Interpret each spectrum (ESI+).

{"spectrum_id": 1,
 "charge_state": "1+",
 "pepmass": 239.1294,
 "ms2": {"77.038": 2, "105.034": [79, "C7H5O+"], "106.038": 9, "163.077": [100, "C10H11O2+ (C3H8O2 lost)"], "164.080": 11}}
-> Ion C13H19O4+, likely [M+H]+ of C13H18O4; structure open. Likely class: Benzene and substituted derivatives. Confidence 1.00. Observed at 3.4 min.
Possible structures for C13H18O4 [M+H]+ (probability): 0.30 1-(2-hydroxypropoxy)propan-2-yl benzoate, CC(O)COCC(C)OC(=O)c1ccccc1; 0.12 3-(3-hydroxypropoxy)propyl benzoate, O=C(OCCCOCCCO)c1ccccc1; 0.06 2-(2-hydroxypropoxy)propyl benzoate, CC(O)COC(C)COC(=O)c1ccccc1; 0.06 1-(1-hydroxypropan-2-yloxy)propan-2-yl benzoate, CC(CO)OCC(C)OC(=O)c1ccccc1; 0.03 2-(1-hydroxypropan-2-yloxy)propyl benzoate, CC(CO)OC(C)COC(=O)c1ccccc1; 0.43 none of these

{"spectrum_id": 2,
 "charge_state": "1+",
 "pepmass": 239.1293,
 "ms2": {"105.034": [100, "C7H5O+"], "106.037": 11, "163.076": [99, "C10H11O2+ (C3H8O2 lost)"], "164.081": 9}}
-> Ion C13H19O4+, likely [M+H]+ of C13H18O4; structure open. Likely class: Benzene and substituted derivatives. Confidence 0.99. Observed at 3.5 min.
Possible structures for C13H18O4 [M+H]+ (probability): 0.30 1-(2-hydroxypropoxy)propan-2-yl benzoate, CC(O)COCC(C)OC(=O)c1ccccc1; 0.12 3-(3-hydroxypropoxy)propyl benzoate, O=C(OCCCOCCCO)c1ccccc1; 0.06 2-(2-hydroxypropoxy)propyl benzoate, CC(O)COC(C)COC(=O)c1ccccc1; 0.06 1-(1-hydroxypropan-2-yloxy)propan-2-yl benzoate, CC(CO)OCC(C)OC(=O)c1ccccc1; 0.03 2-(1-hydroxypropan-2-yloxy)propyl benzoate, CC(CO)OC(C)COC(=O)c1ccccc1; 0.43 none of these

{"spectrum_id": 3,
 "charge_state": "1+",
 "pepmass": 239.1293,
 "ms2": {"77.038": 3, "105.034": [69, "C7H5O+"], "106.038": 4, "163.077": [100, "C10H11O2+ (C3H8O2 lost)"], "164.080": 10}}
-> Ion C13H19O4+, likely [M+H]+ of C13H18O4; structure open. Likely class: Benzene and substituted derivatives. Confidence 1.00. Observed at 3.5 min.
Possible structures for C13H18O4 [M+H]+ (probability): 0.30 1-(2-hydroxypropoxy)propan-2-yl benzoate, CC(O)COCC(C)OC(=O)c1ccccc1; 0.12 3-(3-hydroxypropoxy)propyl benzoate, O=C(OCCCOCCCO)c1ccccc1; 0.06 2-(2-hydroxypropoxy)propyl benzoate, CC(O)COC(C)COC(=O)c1ccccc1; 0.06 1-(1-hydroxypropan-2-yloxy)propan-2-yl benzoate, CC(CO)OCC(C)OC(=O)c1ccccc1; 0.03 2-(1-hydroxypropan-2-yloxy)propyl benzoate, CC(CO)OC(C)COC(=O)c1ccccc1; 0.43 none of these

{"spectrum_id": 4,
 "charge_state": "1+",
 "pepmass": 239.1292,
 "ms2": {"77.039": 4, "105.034": [92, "C7H5O+"], "106.037": 7, "163.076": [100, "C10H11O2+ (C3H8O2 lost)"], "164.081": 12}}
-> Ion C13H19O4+, likely [M+H]+ of C13H18O4; structure open. Likely class: Benzene and substituted derivatives. Confidence 1.00. Observed at 3.5 min.
Possible structures for C13H18O4 [M+H]+ (probability): 0.30 1-(2-hydroxypropoxy)propan-2-yl benzoate, CC(O)COCC(C)OC(=O)c1ccccc1; 0.12 3-(3-hydroxypropoxy)propyl benzoate, O=C(OCCCOCCCO)c1ccccc1; 0.06 2-(2-hydroxypropoxy)propyl benzoate, CC(O)COC(C)COC(=O)c1ccccc1; 0.06 1-(1-hydroxypropan-2-yloxy)propan-2-yl benzoate, CC(CO)OCC(C)OC(=O)c1ccccc1; 0.03 2-(1-hydroxypropan-2-yloxy)propyl benzoate, CC(CO)OC(C)COC(=O)c1ccccc1; 0.43 none of these

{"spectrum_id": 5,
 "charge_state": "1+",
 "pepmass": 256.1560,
 "ms2": {"105.034": [55, "C7H5O+"], "106.037": 5, "117.092": [18, "C6H13O2+"], "160.992": 11, "163.077": [100, "C10H11O2+ (C3H11NO2 lost)"], "164.082": 7, "179.002": 13, "197.013": 18, "215.023": 5, "239.129": [8, "C13H19O4+ (NH3 lost)"]}}
-> Ion C13H22NO4+, likely [M+NH4]+ of C13H18O4; structure open. Likely class: Benzene and substituted derivatives. Confidence 1.00. Observed at 3.6 min.
Possible structures for C13H18O4 [M+NH4]+ (probability): 0.28 1-(2-hydroxypropoxy)propan-2-yl benzoate, CC(O)COCC(C)OC(=O)c1ccccc1; 0.09 1-(1-hydroxypropan-2-yloxy)propan-2-yl benzoate, CC(CO)OCC(C)OC(=O)c1ccccc1; 0.07 2-(2-hydroxypropoxy)propyl benzoate, CC(O)COC(C)COC(=O)c1ccccc1; 0.03 2-(1-hydroxypropan-2-yloxy)propyl benzoate, CC(CO)OC(C)COC(=O)c1ccccc1; 0.53 none of these

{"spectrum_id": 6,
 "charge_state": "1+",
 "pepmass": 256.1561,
 "ms2": {"105.034": [54, "C7H5O+"], "117.092": [20, "C6H13O2+"], "118.096": 4, "160.992": 6, "163.076": [100, "C10H11O2+ (C3H11NO2 lost)"], "164.079": 11, "179.001": 9, "197.015": 8, "197.083": 6, "215.024": 7}}
-> Ion C13H22NO4+, likely [M+NH4]+ of C13H18O4; structure open. Likely class: Benzene and substituted derivatives. Confidence 0.99. Observed at 3.6 min.
Possible structures for C13H18O4 [M+NH4]+ (probability): 0.28 1-(2-hydroxypropoxy)propan-2-yl benzoate, CC(O)COCC(C)OC(=O)c1ccccc1; 0.09 1-(1-hydroxypropan-2-yloxy)propan-2-yl benzoate, CC(CO)OCC(C)OC(=O)c1ccccc1; 0.07 2-(2-hydroxypropoxy)propyl benzoate, CC(O)COC(C)COC(=O)c1ccccc1; 0.03 2-(1-hydroxypropan-2-yloxy)propyl benzoate, CC(CO)OC(C)COC(=O)c1ccccc1; 0.53 none of these

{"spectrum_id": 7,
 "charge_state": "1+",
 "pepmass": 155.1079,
 "ms2": {"79.054": [5, "C6H7+ (C3H8O2 lost)"], "81.033": 8, "95.050": [13, "C6H7O+ (C3H8O lost)"], "95.085": [4, "C7H11+ (C2H4O2 lost)"], "99.045": [4, "C5H7O2+ (C4H8 lost)"], "109.102": [100, "C8H13+ (CH2O2 lost)"], "110.106": 10, "137.095": 15, "138.102": 3, "155.109": [13, "precursor"]}}
-> Ion C9H15O2+, likely [M+H]+ of C9H14O2; structure open. Confidence 0.96. Observed at 3.7 min.
Possible structures for C9H14O2 [M+H]+ (probability): 0.43 2-nonen-4-olide, CCCCCC1C=CC(=O)O1; 0.05 2-butan-2-yl-2,3-dihydropyran-6-one, CCC(C)C1CC=CC(=O)O1; 0.03 2-butyl-3-methyl-2H-furan-5-one, CCCCC1OC(=O)C=C1C; 0.49 none of these

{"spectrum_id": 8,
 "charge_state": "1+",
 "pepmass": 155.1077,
 "ms2": {"81.034": [11, "C5H5O+ (C4H10O lost)"], "81.071": 4, "87.081": 3, "93.069": 4, "95.049": [11, "C6H7O+ (C3H8O lost)"], "95.086": [5, "C7H11+ (C2H4O2 lost)"], "109.102": [100, "C8H13+ (CH2O2 lost)"], "110.106": 9, "137.096": [30, "C9H13O+ (H2O lost)"], "155.107": [12, "precursor"]}}
-> Ion C9H15O2+, likely [M+H]+ of C9H14O2; structure open. Confidence 0.97. Observed at 3.7 min.
Possible structures for C9H14O2 [M+H]+ (probability): 0.43 2-nonen-4-olide, CCCCCC1C=CC(=O)O1; 0.05 2-butan-2-yl-2,3-dihydropyran-6-one, CCC(C)C1CC=CC(=O)O1; 0.03 2-butyl-3-methyl-2H-furan-5-one, CCCCC1OC(=O)C=C1C; 0.49 none of these

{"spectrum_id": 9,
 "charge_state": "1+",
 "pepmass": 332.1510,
 "ms2": {"77.039": [5, "C6H5+ phenyl"], "105.034": [23, "C7H5O+ benzoyl"], "123.968": 3, "144.078": 4, "149.061": [100, "C9H9O2+ (piece *CCOC(=O)c1ccccc1)"], "150.065": 15, "181.086": 4, "237.075": 4, "249.052": 3, "330.266": 5}}
-> Best structure, with high confidence: Diethylene glycol dibenzoate, O=C(OCCOCCOC(=O)c1ccccc1)c1ccccc1 (C18H18O5, [M+NH4]+). Likely class: Benzene and substituted derivatives. Confidence 0.92. Observed at 3.8 min.
Possible structures for C18H18O5 [M+NH4]+ (probability): 0.92 Diethylene glycol dibenzoate, O=C(OCCOCCOC(=O)c1ccccc1)c1ccccc1; 0.08 none of these

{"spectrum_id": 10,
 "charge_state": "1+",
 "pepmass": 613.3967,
 "ms2": {"133.102": [20, "C10H13+"], "147.116": 16, "161.134": [20, "C12H17+"], "175.145": 17, "203.179": 19, "255.219": 23, "383.331": [100, "C27H43O+"], "384.335": 24, "401.343": [61, "C27H45O2+"], "402.344": 18}}
-> Ion formula C33H57O10+; adduct and structure open. Likely class: Steroids and steroid derivatives. Confidence 0.97. Observed at 3.9 min.

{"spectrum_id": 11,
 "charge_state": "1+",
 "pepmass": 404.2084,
 "ms2": {"93.069": 7, "105.070": [100, "C8H9+"], "106.074": 6, "121.066": [40, "C8H9O+"], "122.069": 5, "129.055": [14, "C6H9O3+"], "147.064": 7, "163.076": 3, "267.124": [10, "C14H19O5+"], "387.179": 7}}
-> Ion C22H30NO6+, likely [M+NH4]+ of C22H26O6; structure open. Confidence 0.92. Observed at 4.0 min.
Possible structures for C22H26O6 [M+NH4]+ (probability): 0.47 Cc1ccc(C2OC3COC(c4ccc(C)cc4)OC3C(C(O)CO)O2)cc1; 0.09 Cc1ccc(C2OCC(C(O)C(O)C3COC(c4ccc(C)cc4)O3)O2)cc1; 0.04 Cc1ccccc1C1OC2COC(c3ccccc3C)OC2C(C(O)CO)O1; 0.03 Cc1ccc(C2OCC(C3OC(c4ccc(C)cc4)OC3C(O)CO)O2)cc1; 0.37 none of these

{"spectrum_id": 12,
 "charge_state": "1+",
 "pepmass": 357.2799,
 "ms2": {"81.070": [30, "C6H9+"], "101.058": 24, "105.032": 28, "119.089": 28, "133.101": [20, "C10H13+"], "149.133": [27, "C11H17+"], "161.133": [25, "C12H17+"], "163.077": [100, "C10H11O2+"], "215.180": [23, "C16H23+"], "357.283": [73, "precursor"]}}
-> Ion formula C24H37O2+; adduct and structure open. Confidence 0.94. Observed at 4.1 min.

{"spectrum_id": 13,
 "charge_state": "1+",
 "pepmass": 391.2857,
 "ms2": {"161.134": [7, "C12H17+"], "169.104": 6, "185.135": [6, "C14H17+"], "199.149": [12, "C15H19+"], "319.246": 9, "337.254": [36, "C24H33O+ (3 H2O lost)"], "338.260": 7, "355.265": [100, "C24H35O2+ (2 H2O lost)"], "356.268": 15, "373.277": [22, "C24H37O3+ (H2O lost)"]}}
-> Ion formula C24H39O4+; adduct and structure open. Likely class: Steroids and steroid derivatives. Confidence 1.00. Observed at 4.3 min.

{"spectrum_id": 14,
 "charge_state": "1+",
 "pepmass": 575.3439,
 "ms2": {"125.096": [34, "C8H13O+"], "227.129": [78, "C12H19O4+"], "261.112": [38, "C15H17O4+"], "337.108": 32, "365.136": 28, "369.231": [52, "C20H33O6+"], "387.240": [100, "C20H35O7+"], "415.232": [60, "C21H35O8+"], "539.326": [40, "C29H47O9+ (2 H2O lost)"], "557.331": [66, "C29H49O10+ (H2O lost)"]}}
-> Ion C29H51O11+, likely [M+H]+ of C29H50O11; structure open. Likely class: Glycerolipids. Confidence 0.92. Observed at 4.4 min.

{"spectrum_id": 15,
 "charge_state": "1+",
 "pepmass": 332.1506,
 "ms2": {"79.054": [5, "C6H7+ (piece *c1ccccc1)"], "105.034": [24, "C7H5O+ benzoyl"], "139.113": [5, "C9H15O+"], "149.060": [100, "C9H9O2+ (piece *CCOC(=O)c1ccccc1)"], "150.064": 8, "151.114": 3, "177.129": 3, "195.140": [5, "C12H19O2+"], "219.019": 4, "312.255": 4}}
-> Best structure, with high confidence: Diethylene glycol dibenzoate, O=C(OCCOCCOC(=O)c1ccccc1)c1ccccc1 (C18H18O5, [M+NH4]+). Likely class: Benzene and substituted derivatives. Confidence 0.91. Observed at 4.6 min.
Possible structures for C18H18O5 [M+NH4]+ (probability): 0.91 Diethylene glycol dibenzoate, O=C(OCCOCCOC(=O)c1ccccc1)c1ccccc1; 0.09 none of these

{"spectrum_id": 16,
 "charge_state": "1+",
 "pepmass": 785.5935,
 "ms2": {"135.115": 7, "153.096": 5, "189.163": 9, "193.119": 7, "195.140": 5, "221.155": [13, "C14H21O2+"], "276.203": 5, "357.280": [100, "C24H37O2+"], "358.287": 26, "375.292": [6, "C24H39O3+"]}}
-> Ion formula C48H81O8+; adduct and structure open. Confidence 0.99. Observed at 4.6 min.

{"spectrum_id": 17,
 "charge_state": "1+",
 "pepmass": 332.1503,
 "ms2": {"105.034": [13, "C7H5O+ benzoyl"], "149.061": [100, "C9H9O2+ (piece *CCOC(=O)c1ccccc1)"], "150.065": 15}}
-> Best structure, with high confidence: Diethylene glycol dibenzoate, O=C(OCCOCCOC(=O)c1ccccc1)c1ccccc1 (C18H18O5, [M+NH4]+). Likely class: Benzene and substituted derivatives. Confidence 0.97. Observed at 4.9 min.
Possible structures for C18H18O5 [M+NH4]+ (probability): 0.97 Diethylene glycol dibenzoate, O=C(OCCOCCOC(=O)c1ccccc1)c1ccccc1; 0.03 none of these

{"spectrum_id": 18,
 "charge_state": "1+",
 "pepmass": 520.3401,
 "ms2": {"86.097": [20, "C5H12N+"], "104.107": [41, "C5H14NO+"], "109.100": 7, "125.002": 10, "161.136": 7, "184.074": [100, "C5H15NO4P+"], "185.078": 16, "337.109": 10, "502.336": 7, "520.344": [74, "precursor"]}}
-> LPC 18:2, C26H50NO7P, [M+H]+; lysophosphatidylcholine by its class-specific fragments. The chain is known only by its carbons and double bonds. Observed at 4.9 min.

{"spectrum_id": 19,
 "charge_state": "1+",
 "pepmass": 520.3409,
 "ms2": {"86.096": [16, "C5H12N+"], "104.107": [66, "C5H14NO+"], "125.001": [28, "C2H6O4P+"], "166.066": [6, "C12H8N+"], "180.991": 4, "184.075": [100, "C5H15NO4P+"], "185.079": 5, "337.277": [5, "C21H37O3+"], "502.332": [8, "C26H49NO6P+ (H2O lost)"], "520.343": [90, "precursor"]}}
-> Lipid: LPC 18:2 (C26H50NO7P, [M+H]+). Observed at 4.9 min.

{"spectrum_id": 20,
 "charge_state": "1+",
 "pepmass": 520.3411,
 "ms2": {"86.096": [58, "C5H12N+"], "104.108": [88, "C5H14NO+"], "125.000": [33, "C2H6O4P+"], "166.065": [13, "C5H13NO3P+"], "184.073": [100, "C5H15NO4P+"], "186.083": 14, "502.330": [15, "C26H49NO6P+ (H2O lost)"], "517.386": 11, "518.389": 19, "520.342": [80, "precursor"]}}
-> Lipid: LPC 18:2 (C26H50NO7P, [M+H]+). Observed at 5.0 min.

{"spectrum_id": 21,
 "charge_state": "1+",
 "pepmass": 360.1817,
 "ms2": {"79.052": 2, "105.034": [61, "C7H5O+"], "106.035": 3, "163.004": 2, "163.077": [100, "C10H11O2+"], "164.078": 13}}
-> Ion formula C20H26NO5+; adduct and structure open. This ion alone may not settle the call. Confidence 0.93. Observed at 5.3 min.

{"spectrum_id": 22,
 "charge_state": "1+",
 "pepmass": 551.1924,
 "ms2": {"105.034": [32, "C7H5O+"], "106.038": 2, "149.060": [100, "C9H9O2+"], "150.064": 11, "193.088": [13, "C11H13O3+"]}}
-> Ion formula C30H31O10+; adduct and structure open. Likely class: Benzene and substituted derivatives. Confidence 0.99. Observed at 5.3 min.

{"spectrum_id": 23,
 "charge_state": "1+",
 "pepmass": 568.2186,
 "ms2": {"105.033": [14, "C7H5O+"], "149.061": [100, "C9H9O2+"], "150.062": 9, "177.115": 2, "193.088": [20, "C11H13O3+"], "194.088": 3, "233.081": [5, "C13H13O4+"], "341.102": 3}}
-> Ion C30H34NO10+, likely [M+NH4]+ of C30H30O10; structure open. Confidence 0.96. Observed at 5.4 min.
Possible structures for C30H30O10 [M+NH4]+ (probability): 0.19 O=C(OCCOCCOC(=O)c1ccccc1C(=O)OCCOCCOC(=O)c1ccccc1)c1ccccc1 (in silico); 0.81 none of these

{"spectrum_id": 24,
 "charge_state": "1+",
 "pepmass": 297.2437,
 "ms2": {"79.055": [24, "C6H7+"], "81.070": [18, "C6H9+"], "93.067": 19, "95.087": [34, "C7H11+"], "99.045": [17, "C5H7O2+"], "137.063": 10, "169.159": [20, "C11H21O+"], "183.140": [100, "C11H19O2+"], "251.237": [52, "C17H31O+ (CH2O2 lost)"], "279.228": 20}}
-> Ion formula C18H33O3+; adduct and structure open. Confidence 0.96. Observed at 5.8 min.

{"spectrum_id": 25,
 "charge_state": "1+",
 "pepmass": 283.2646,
 "ms2": {"83.085": [87, "C6H11+"], "85.102": [53, "C6H13+"], "95.085": [85, "C7H11+"], "97.102": [71, "C7H13+"], "135.118": [100, "C10H15+"], "139.114": 49, "149.134": [86, "C11H17+"], "163.148": 73, "247.244": [90, "C18H31+ (2 H2O lost)"], "265.257": 61}}
-> Ion formula C18H35O2+; adduct and structure open. Possibly formed in the source. Confidence 1.00. Observed at 5.9 min.

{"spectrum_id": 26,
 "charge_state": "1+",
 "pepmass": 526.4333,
 "ms2": {"85.103": 15, "89.060": 100, "113.133": [12, "C8H17+"], "127.147": 12, "133.086": 79, "177.113": 42, "327.204": [46, "C14H31O8+"], "509.405": [53, "C27H57O8+ (NH3 lost)"], "510.412": 15, "526.435": [16, "precursor"]}}
-> Ion C27H60NO8+, likely [M+NH4]+ of C27H56O8; structure open. Likely class: Organooxygen compounds. Confidence 0.92. Observed at 6.0 min.
Possible structures for C27H56O8 [M+NH4]+ (probability): 0.30 CCCCCCCCCCCCCOCCOCCOCCOCCOCCOCCOCCO; 0.16 CC(C)CCCCCCCCCCOCCOCCOCCOCCOCCOCCOCCO; 0.54 none of these

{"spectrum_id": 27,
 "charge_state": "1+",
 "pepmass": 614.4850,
 "ms2": {"89.060": [100, "C4H9O2+"], "99.116": 22, "113.132": [24, "C8H17+"], "133.086": [87, "C6H13O3+"], "177.113": [61, "C8H17O4+"], "221.140": [27, "C10H21O5+"], "415.257": [36, "C18H39O10+"], "597.459": [82, "C31H65O10+ (NH3 lost)"], "598.459": [28, "C30H64NO10+ (CH4 lost)"], "614.485": [64, "precursor"]}}
-> Ion formula C31H68NO10+; adduct and structure open. Likely class: Organooxygen compounds. Confidence 0.98. Observed at 6.0 min.

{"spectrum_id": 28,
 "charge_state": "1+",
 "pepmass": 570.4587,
 "ms2": {"89.060": [65, "C4H9O2+"], "113.133": [19, "C8H17+"], "133.087": [100, "C6H13O3+"], "177.114": 45, "227.238": [12, "C15H31O+"], "271.267": 12, "371.232": 28, "553.432": [55, "C29H61O9+ (NH3 lost)"], "554.433": 12, "570.463": [41, "precursor"]}}
-> Ion C29H64NO9+, likely [M+NH4]+ of C29H60O9; structure open. Likely class: Organooxygen compounds. Confidence 0.94. Observed at 6.0 min.
Possible structures for C29H60O9 [M+NH4]+ (probability): 0.33 CCCCCCCCCCCCCOCCOCCOCCOCCOCCOCCOCCOCCO; 0.07 CC(C)CCCCCCCCCCOCCOCCOCCOCCOCCOCCOCCOCCO; 0.60 none of these

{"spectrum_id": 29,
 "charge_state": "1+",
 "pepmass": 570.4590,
 "ms2": {"85.102": [24, "C6H13+"], "89.060": [78, "C4H9O2+"], "113.134": [19, "C8H17+"], "133.087": [100, "C6H13O3+"], "177.114": [52, "C8H17O4+"], "315.292": 28, "371.234": 25, "553.432": [71, "C29H61O9+ (NH3 lost)"], "554.433": 23, "570.460": [40, "precursor"]}}
-> Ion C29H64NO9+, likely [M+NH4]+ of C29H60O9; structure open. Likely class: Organooxygen compounds. Confidence 0.94. Observed at 6.0 min.
Possible structures for C29H60O9 [M+NH4]+ (probability): 0.33 CCCCCCCCCCCCCOCCOCCOCCOCCOCCOCCOCCOCCO; 0.07 CC(C)CCCCCCCCCCOCCOCCOCCOCCOCCOCCOCCOCCO; 0.60 none of these

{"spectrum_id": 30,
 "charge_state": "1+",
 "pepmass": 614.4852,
 "ms2": {"85.101": [27, "C6H13+"], "89.060": [86, "C4H9O2+"], "113.134": [19, "C8H17+"], "133.087": [100, "C6H13O3+"], "177.113": [53, "C8H17O4+"], "221.142": [21, "C13H19NO2+•"], "415.256": [22, "C18H39O10+"], "597.457": [95, "C31H65O10+ (NH3 lost)"], "598.461": 23, "614.484": [49, "precursor"]}}
-> Ion formula C31H68NO10+; adduct and structure open. Likely class: Organooxygen compounds. Confidence 0.98. Observed at 6.1 min.

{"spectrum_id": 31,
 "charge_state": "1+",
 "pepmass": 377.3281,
 "ms2": {"85.101": [40, "C6H13+"], "89.060": 100, "107.070": [15, "C4H11O3+"], "127.148": [12, "C9H19+"], "133.086": 47, "149.066": 11, "151.099": 10, "177.111": 12, "183.213": 10, "195.125": [59, "C8H19O5+"]}}
-> Ion C21H45O5+, likely [M+H]+ of C21H44O5; structure open. Likely class: Organooxygen compounds. Confidence 0.97. Observed at 6.1 min.
Possible structures for C21H44O5 [M+H]+ (probability): 0.43 2-[2-[2-(2-tridecoxyethoxy)ethoxy]ethoxy]ethanol, CCCCCCCCCCCCCOCCOCCOCCOCCO; 0.05 2-[2-[2-[2-(11-methyldodecoxy)ethoxy]ethoxy]ethoxy]ethanol, CC(C)CCCCCCCCCCOCCOCCOCCOCCO; 0.52 none of these

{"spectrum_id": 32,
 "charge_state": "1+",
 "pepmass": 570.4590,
 "ms2": {"85.102": [30, "C6H13+"], "89.060": [94, "C4H9O2+"], "133.087": [100, "C6H13O3+"], "177.112": [38, "C8H17O4+"], "183.211": [15, "C13H27+"], "221.139": [15, "C10H21O5+"], "371.229": [44, "C16H35O9+"], "553.434": [62, "C29H61O9+ (NH3 lost)"], "554.441": 26, "570.459": [29, "precursor"]}}
-> Ion C29H64NO9+, likely [M+NH4]+ of C29H60O9; structure open. Likely class: Organooxygen compounds. Confidence 0.95. Observed at 6.1 min.
Possible structures for C29H60O9 [M+NH4]+ (probability): 0.33 CCCCCCCCCCCCCOCCOCCOCCOCCOCCOCCOCCOCCO; 0.07 CC(C)CCCCCCCCCCOCCOCCOCCOCCOCCOCCOCCOCCO; 0.60 none of these

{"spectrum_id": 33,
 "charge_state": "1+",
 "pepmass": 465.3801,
 "ms2": {"85.102": [22, "C6H13+"], "89.060": 100, "113.135": 10, "125.135": 7, "127.149": [11, "C9H19+"], "133.087": 67, "177.115": 22, "183.208": 7, "195.125": [11, "C8H19O5+"], "283.178": [23, "C12H27O7+"]}}
-> Ion C25H53O7+, likely [M+H]+ of C25H52O7; structure open. Likely class: Organooxygen compounds. Confidence 0.96. Observed at 6.1 min.
Possible structures for C25H52O7 [M+H]+ (probability): 0.30 CCCCCCCCCCCCCOCCOCCOCCOCCOCCOCCO; 0.05 CC(C)CCCCCCCCCCOCCOCCOCCOCCOCCOCCO; 0.65 none of these

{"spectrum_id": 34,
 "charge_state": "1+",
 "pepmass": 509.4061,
 "ms2": {"85.101": [20, "C6H13+"], "89.060": 100, "97.100": 8, "99.116": 12, "113.131": 9, "133.087": 59, "134.089": 9, "177.112": 28, "283.175": [14, "C12H27O7+"], "327.203": [17, "C14H31O8+"]}}
-> Ion C27H57O8+, likely [M+H]+ of C27H56O8; structure open. Likely class: Organooxygen compounds. Confidence 0.96. Observed at 6.1 min.
Possible structures for C27H56O8 [M+H]+ (probability): 0.13 CCCCCCCCCCCCCOCCOCCOCCOCCOCCOCCOCCO; 0.09 CC(C)CCCCCCCCCCOCCOCCOCCOCCOCCOCCOCCO; 0.78 none of these

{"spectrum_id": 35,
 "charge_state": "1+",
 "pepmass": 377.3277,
 "ms2": {"85.101": [33, "C6H13+"], "89.060": 100, "99.117": [13, "C7H15+"], "107.072": [19, "C4H11O3+"], "133.088": 51, "151.097": [11, "C6H15O4+"], "177.116": 13, "195.125": [73, "C8H19O5+"], "196.129": 12, "377.332": [15, "precursor"]}}
-> Ion C21H45O5+, likely [M+H]+ of C21H44O5; structure open. Likely class: Organooxygen compounds. Confidence 0.97. Observed at 6.1 min.
Possible structures for C21H44O5 [M+H]+ (probability): 0.43 2-[2-[2-(2-tridecoxyethoxy)ethoxy]ethoxy]ethanol, CCCCCCCCCCCCCOCCOCCOCCOCCO; 0.05 2-[2-[2-[2-(11-methyldodecoxy)ethoxy]ethoxy]ethoxy]ethanol, CC(C)CCCCCCCCCCOCCOCCOCCOCCO; 0.52 none of these

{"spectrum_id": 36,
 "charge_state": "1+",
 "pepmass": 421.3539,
 "ms2": {"85.101": [31, "C6H13+"], "89.060": 100, "99.117": [13, "C7H15+"], "107.070": 13, "133.087": 52, "151.098": 9, "177.114": 37, "178.123": 8, "239.150": [50, "C10H23O6+"], "421.354": [20, "precursor"]}}
-> Level 3: related to the [M+H]+ ion of Laureth-5, CCCCCCCCCCCCOCCOCCOCCOCCOCCO, with +CH2 (+14.0157 Da). 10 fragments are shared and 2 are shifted. So [M+H]+ of C23H48O6. Treat the relationship as a lead only. Observed at 6.1 min.

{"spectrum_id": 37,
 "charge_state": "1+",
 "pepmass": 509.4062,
 "ms2": {"85.101": [24, "C6H13+"], "89.060": 100, "99.117": [7, "C7H15+"], "113.133": [26, "C8H17+"], "133.086": 86, "177.114": 30, "183.214": 7, "239.152": 7, "327.201": [15, "C14H31O8+"], "509.401": 10}}
-> Ion C27H57O8+, likely [M+H]+ of C27H56O8; structure open. Likely class: Organooxygen compounds. Confidence 0.96. Observed at 6.1 min.
Possible structures for C27H56O8 [M+H]+ (probability): 0.13 CCCCCCCCCCCCCOCCOCCOCCOCCOCCOCCOCCO; 0.09 CC(C)CCCCCCCCCCOCCOCCOCCOCCOCCOCCOCCO; 0.78 none of these

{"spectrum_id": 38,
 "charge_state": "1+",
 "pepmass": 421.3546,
 "ms2": {"85.102": [25, "C6H13+"], "89.061": 100, "99.116": 17, "113.133": [14, "C8H17+"], "133.087": 87, "134.089": 12, "177.116": 13, "195.123": [17, "C8H19O5+"], "239.150": [59, "C10H23O6+"], "421.353": [13, "precursor"]}}
-> Ion C23H49O6+, likely [M+H]+ of C23H48O6; structure open. Likely class: Organooxygen compounds. Confidence 0.92. Observed at 6.1 min.
Possible structures for C23H48O6 [M+H]+ (probability): 0.46 2-[2-[2-[2-(2-tridecoxyethoxy)ethoxy]ethoxy]ethoxy]ethanol, CCCCCCCCCCCCCOCCOCCOCCOCCOCCO; 0.04 CC(C)CC(C)CC(C)CC(C)COCCOCCOCCOCCOCCO; 0.03 CC(C)CC(C)CCCC(C)CCOCCOCCOCCOCCOCCO; 0.47 none of these

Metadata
Sample origin: Homo sapiens
Instrument: maXis
Clinical group: vaginal birth
Extract: 90% EtOH
Material: stool
Treatment: antibiotic use within <6 months
Title: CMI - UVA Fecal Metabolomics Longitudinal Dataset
Tags: CMI, GNPS, Fecal, Metabolomics
